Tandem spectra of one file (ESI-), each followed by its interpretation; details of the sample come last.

MsmsSpectrum(Id="F1", PrecMz=559.4741, Z="1-", mz=[125.0261, 473.4722, 474.4786, 475.4537, 476.4683, 515.4852, 516.4907, 517.4643, 517.4933, 541.4622, 559.4743], intensity=[2.4, 4.1, 1.4, 4.0, 1.2, 35.2, 14.6, 0.8, 1.3, 1.0, 100.0], annotation=["C6H5O3-", "C33H61O-", "", "C32H59O2-", "", "C35H63O2-", "", "", "", "", "C36H63O4- precursor"])
ID: C36H63O4-; most likely C36H64O4 as [M-H]-. No structure assigned. Class: Organooxygen compounds. Confidence 0.99. Retention 6.1 min. CE 20.

MsmsSpectrum(Id="F2", PrecMz=833.5236, Z="1-", mz=[152.9966, 223.0037, 241.0150, 255.2346, 256.2378, 279.2350, 280.2417, 297.0389, 391.2216, 392.2333, 466.9660, 553.2783, 554.2821, 833.5222], intensity=[4.4, 3.1, 10.2, 18.2, 3.4, 20.2, 2.7, 2.1, 7.1, 1.5, 1.7, 4.3, 1.4, 100.0], annotation=["C3H6O5P-", "", "", "C16H31O2-", "", "C18H31O2-", "", "", "", "", "", "C25H46O11P-", "", "C43H78O13P- precursor"])
ID: Ion formula C43H78O13P-; adduct and structure open. Confidence 1.00. Retention 3.7 min. CE 20.

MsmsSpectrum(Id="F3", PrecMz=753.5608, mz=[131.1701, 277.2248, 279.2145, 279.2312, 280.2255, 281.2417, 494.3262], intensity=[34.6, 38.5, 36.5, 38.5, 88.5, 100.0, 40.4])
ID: Unassigned. Retention 4.6 min. CE 20.

MsmsSpectrum(Id="F4", PrecMz=939.6769, Z="1-", mz=[467.9691, 469.3329, 470.3297, 471.3483, 573.0159, 627.3160, 633.6548, 715.1830, 716.3235, 811.1986, 904.7735], intensity=[5.7, 100.0, 22.0, 4.4, 2.3, 3.6, 2.6, 3.0, 2.3, 5.2, 2.6], annotation=["", "C30H45O4-", "", "C30H47O4-", "", "", "", "", "", "", ""])
ID: Ion formula C60H91O8-; adduct and structure open. Another ion of the same compound would help confirm this. Confidence 0.97. Retention 2.0 min. CE 20.

MsmsSpectrum(Id="F5", PrecMz=617.3861, Z="1-", mz=[119.0511, 145.0295, 146.0328, 163.0444, 439.3283, 453.3377, 463.7311, 497.3335, 498.3354, 573.3873, 617.3855], intensity=[3.4, 38.6, 4.1, 1.1, 0.8, 1.7, 0.9, 4.7, 1.1, 1.4, 100.0], annotation=["C8H7O-", "C9H5O2-", "", "", "", "C30H45O3-", "", "C31H45O5-", "", "", "C39H53O6- precursor"])
ID: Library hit: 3-O-E-p-coumaroyl alphitolic acid; C39H54O6; [M-H]-; C=C(C)C1CCC2(C(=O)O)CCC3(C)C(CCC4C5(C)CC(O)C(OC(=O)C=Cc6ccc(O)cc6)C(C)(C)C5CCC43C)C12. Retention 2.1 min. CE 20.

MsmsSpectrum(Id="F6", PrecMz=860.6463, Z="1-", mz=[115.8833, 133.0138, 293.2526, 337.3200, 350.3617, 410.3546, 508.1961, 534.5413, 634.5831, 707.2750, 814.6414, 814.7016, 815.6392, 816.6238], intensity=[4.7, 14.6, 35.5, 8.3, 6.4, 5.1, 18.0, 4.9, 12.2, 8.6, 100.0, 55.3, 48.6, 11.3], annotation=["", "C4H5O5-", "C19H33O2-", "", "", "", "", "", "C40H76NO4-", "", "C46H88NO10-", "", "", "C45H86NO11-"])
ID: Ion formula C47H90NO12-; adduct and structure open. Confidence 0.91. Retention 4.8 min. CE 20.

MsmsSpectrum(Id="F7", PrecMz=501.3605, Z="1-", mz=[409.3479, 455.3360, 455.3592, 456.3615], intensity=[5.1, 32.6, 100.0, 62.3], annotation=["C29H45O-", "", "C30H47O3-", ""])
ID: Ion formula C31H49O5-; adduct and structure open. Class: Prenol lipids. Confidence 0.92. Retention 2.4 min. CE 20.

MsmsSpectrum(Id="F8", PrecMz=469.3321, Z="1-", mz=[377.2884, 378.2599, 393.3167, 423.3309, 469.3330], intensity=[0.8, 0.8, 2.1, 2.0, 100.0], annotation=["C27H37O-", "", "C28H41O-", "C29H43O2-", "C30H45O4- precursor"])
ID: Ion formula C30H45O4-; adduct and structure open. Confidence 1.00. Retention 2.0 min. CE 20.

MsmsSpectrum(Id="F9", PrecMz=485.3275, Z="1-", mz=[377.2861, 393.3195, 405.3138, 407.2839, 421.3141, 423.3264, 424.3349, 425.3124, 437.3090, 441.3403, 467.3174, 468.3242, 469.3250, 485.3289], intensity=[3.6, 5.1, 5.7, 2.2, 3.5, 12.8, 3.4, 4.6, 4.0, 2.3, 37.8, 12.0, 3.0, 100.0], annotation=["C27H37O-", "C28H41O-", "C29H41O-", "C24H39O5-", "C29H41O2-", "C29H43O2-", "", "", "C29H41O3-", "C29H45O3-", "C30H43O4-", "", "", "C30H45O5- precursor"])
ID: Ion formula C30H45O5-; adduct and structure open. Confidence 1.00. Retention 1.2 min. CE 20.

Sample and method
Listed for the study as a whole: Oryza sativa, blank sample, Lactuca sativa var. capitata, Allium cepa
Acquired on: Waters Xevo G2 Q-Tof
Run details: tissue: pericarp; organism: Malus domestica
Data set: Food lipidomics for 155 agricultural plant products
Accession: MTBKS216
